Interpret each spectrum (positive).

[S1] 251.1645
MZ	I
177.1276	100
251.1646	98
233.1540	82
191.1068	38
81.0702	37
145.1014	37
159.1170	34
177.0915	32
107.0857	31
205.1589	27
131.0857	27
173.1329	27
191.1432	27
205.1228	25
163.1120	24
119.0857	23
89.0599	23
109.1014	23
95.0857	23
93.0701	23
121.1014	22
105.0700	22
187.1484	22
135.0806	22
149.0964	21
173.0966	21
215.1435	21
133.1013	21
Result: Likely formula C15H22O3 ([M+H]+, ion C15H23O3+). tR 420 s.

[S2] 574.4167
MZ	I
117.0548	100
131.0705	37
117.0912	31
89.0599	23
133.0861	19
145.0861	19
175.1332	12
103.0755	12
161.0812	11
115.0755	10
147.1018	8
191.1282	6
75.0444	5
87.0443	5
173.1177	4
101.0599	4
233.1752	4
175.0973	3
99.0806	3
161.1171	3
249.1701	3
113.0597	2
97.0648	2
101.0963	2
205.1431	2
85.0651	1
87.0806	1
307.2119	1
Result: Fragments: 131.0705 C6H11O3+, 117.0548 C5H9O3+. Likely formula C27H56O11 ([M+NH4]+, ion C27H60NO11+). tR 433 s.

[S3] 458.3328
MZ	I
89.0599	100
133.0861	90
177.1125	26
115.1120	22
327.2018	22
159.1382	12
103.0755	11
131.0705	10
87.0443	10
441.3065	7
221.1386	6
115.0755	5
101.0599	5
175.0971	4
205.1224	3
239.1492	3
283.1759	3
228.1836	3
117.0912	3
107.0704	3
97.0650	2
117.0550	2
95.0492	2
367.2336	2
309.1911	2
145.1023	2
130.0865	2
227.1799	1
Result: Likely formula C21H44O9 ([M+NH4]+, ion C21H48NO9+). Class: Organooxygen compounds. tR 423 s.
Ranked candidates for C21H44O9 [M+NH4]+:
10% CCCCOCC(C)OCCOCCOCCOCCOCCOCCOCCO (in silico)
10% CCCCCOCCOCCOCCOCCOCCOCCOCCOCCO
6% CCC(C)COCCOCCOCCOCCOCCOCCOCCOCCO
5% CC(C)CCOCCOCCOCCOCCOCCOCCOCCOCCO
69% other

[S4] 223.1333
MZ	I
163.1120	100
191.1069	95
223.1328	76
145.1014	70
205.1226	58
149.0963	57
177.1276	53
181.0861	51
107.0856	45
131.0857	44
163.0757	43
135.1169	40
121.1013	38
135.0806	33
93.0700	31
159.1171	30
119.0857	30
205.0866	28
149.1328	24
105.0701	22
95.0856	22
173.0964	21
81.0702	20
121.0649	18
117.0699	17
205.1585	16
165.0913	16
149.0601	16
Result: Fragment formulas: 205.1226 C13H17O2+, 191.1069 C12H15O2+, 163.1120 C11H15O+, 145.1014 C11H13+. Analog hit: Methyl jasmonate | CCC=CCC1C(=O)CCC1CC(=O)OC | [M+H]+ | delta -2.0157 | -H2. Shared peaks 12, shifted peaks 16. That gives C13H18O3 ([M+H]+). The formula is firmer than the structure. tR 421 s.

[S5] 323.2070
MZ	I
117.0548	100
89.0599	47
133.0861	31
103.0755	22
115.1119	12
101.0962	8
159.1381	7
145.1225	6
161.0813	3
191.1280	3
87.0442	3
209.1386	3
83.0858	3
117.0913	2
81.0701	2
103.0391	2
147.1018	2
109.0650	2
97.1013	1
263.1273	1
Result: Likely formula C15H30O7 ([M+H]+, ion C15H31O7+). tR 434 s.

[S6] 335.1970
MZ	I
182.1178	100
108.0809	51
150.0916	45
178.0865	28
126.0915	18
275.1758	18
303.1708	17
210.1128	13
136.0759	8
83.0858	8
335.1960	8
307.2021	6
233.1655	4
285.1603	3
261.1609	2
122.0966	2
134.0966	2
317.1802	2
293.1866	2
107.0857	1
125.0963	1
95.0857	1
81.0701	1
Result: Ion formula C18H27N2O4+; adduct and structure open. tR 431 s.

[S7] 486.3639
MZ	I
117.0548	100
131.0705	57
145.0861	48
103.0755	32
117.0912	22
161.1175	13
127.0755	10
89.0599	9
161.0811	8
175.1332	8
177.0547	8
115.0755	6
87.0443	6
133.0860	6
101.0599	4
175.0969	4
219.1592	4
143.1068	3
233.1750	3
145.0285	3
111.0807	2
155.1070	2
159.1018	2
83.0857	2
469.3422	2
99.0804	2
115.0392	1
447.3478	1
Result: Fragments: 145.0861 C7H13O3+, 131.0705 C6H11O3+, 117.0548 C5H9O3+, 103.0755 C5H11O2+. Likely formula C23H48O9 ([M+NH4]+, ion C23H52NO9+). tR 425 s.

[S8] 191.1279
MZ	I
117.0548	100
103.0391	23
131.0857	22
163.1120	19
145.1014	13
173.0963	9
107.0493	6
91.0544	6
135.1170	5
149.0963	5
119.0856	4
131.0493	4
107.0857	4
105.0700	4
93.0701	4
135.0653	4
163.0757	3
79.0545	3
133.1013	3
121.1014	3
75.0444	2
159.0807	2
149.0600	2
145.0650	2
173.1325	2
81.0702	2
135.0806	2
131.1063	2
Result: Likely formula C9H18O4 ([M+H]+, ion C9H19O4+). tR 423 s.

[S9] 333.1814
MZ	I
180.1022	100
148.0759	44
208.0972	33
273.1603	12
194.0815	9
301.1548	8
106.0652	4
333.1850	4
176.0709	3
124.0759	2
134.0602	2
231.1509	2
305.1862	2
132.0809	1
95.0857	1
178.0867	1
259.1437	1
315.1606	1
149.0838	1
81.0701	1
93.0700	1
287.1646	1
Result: Likely formula C18H24N2O4 ([M+H]+, ion C18H25N2O4+). tR 419 s.

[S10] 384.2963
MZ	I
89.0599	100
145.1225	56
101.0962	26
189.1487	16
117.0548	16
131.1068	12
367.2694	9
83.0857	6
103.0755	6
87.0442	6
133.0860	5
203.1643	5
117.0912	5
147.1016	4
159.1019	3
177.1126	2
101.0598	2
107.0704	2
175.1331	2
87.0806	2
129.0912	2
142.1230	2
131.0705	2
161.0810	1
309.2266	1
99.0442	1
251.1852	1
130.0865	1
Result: Fragments: 145.1225 C8H17O2+, 89.0599 C4H9O2+. Likely formula C18H38O7 ([M+NH4]+, ion C18H42NO7+). tR 432 s.

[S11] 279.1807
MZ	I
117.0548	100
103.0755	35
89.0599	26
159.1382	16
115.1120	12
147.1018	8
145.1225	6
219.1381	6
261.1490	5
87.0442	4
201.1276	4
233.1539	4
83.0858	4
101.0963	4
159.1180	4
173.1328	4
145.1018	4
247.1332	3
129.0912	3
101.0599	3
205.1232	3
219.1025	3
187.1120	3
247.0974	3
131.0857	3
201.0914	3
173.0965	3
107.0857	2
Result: Likely formula C13H26O6 ([M+H]+, ion C13H27O6+). tR 432 s.
Ranked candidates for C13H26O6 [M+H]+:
52% methyl 2-[2-[2-(2-butoxyethoxy)ethoxy]ethoxy]acetate, CCCCOCCOCCOCCOCC(=O)OC
3% CCCCOCCOCCOCCOC(=O)COC (in silico)
45% other

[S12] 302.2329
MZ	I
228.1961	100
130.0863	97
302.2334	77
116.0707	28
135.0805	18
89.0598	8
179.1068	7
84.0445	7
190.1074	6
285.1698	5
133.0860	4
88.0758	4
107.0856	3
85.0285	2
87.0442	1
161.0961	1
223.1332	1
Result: Ion formula C16H32NO4+; adduct and structure open. tR 423 s.

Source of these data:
Source given for the study: environmental samples
Mass spectrometer: Q Exactive
Study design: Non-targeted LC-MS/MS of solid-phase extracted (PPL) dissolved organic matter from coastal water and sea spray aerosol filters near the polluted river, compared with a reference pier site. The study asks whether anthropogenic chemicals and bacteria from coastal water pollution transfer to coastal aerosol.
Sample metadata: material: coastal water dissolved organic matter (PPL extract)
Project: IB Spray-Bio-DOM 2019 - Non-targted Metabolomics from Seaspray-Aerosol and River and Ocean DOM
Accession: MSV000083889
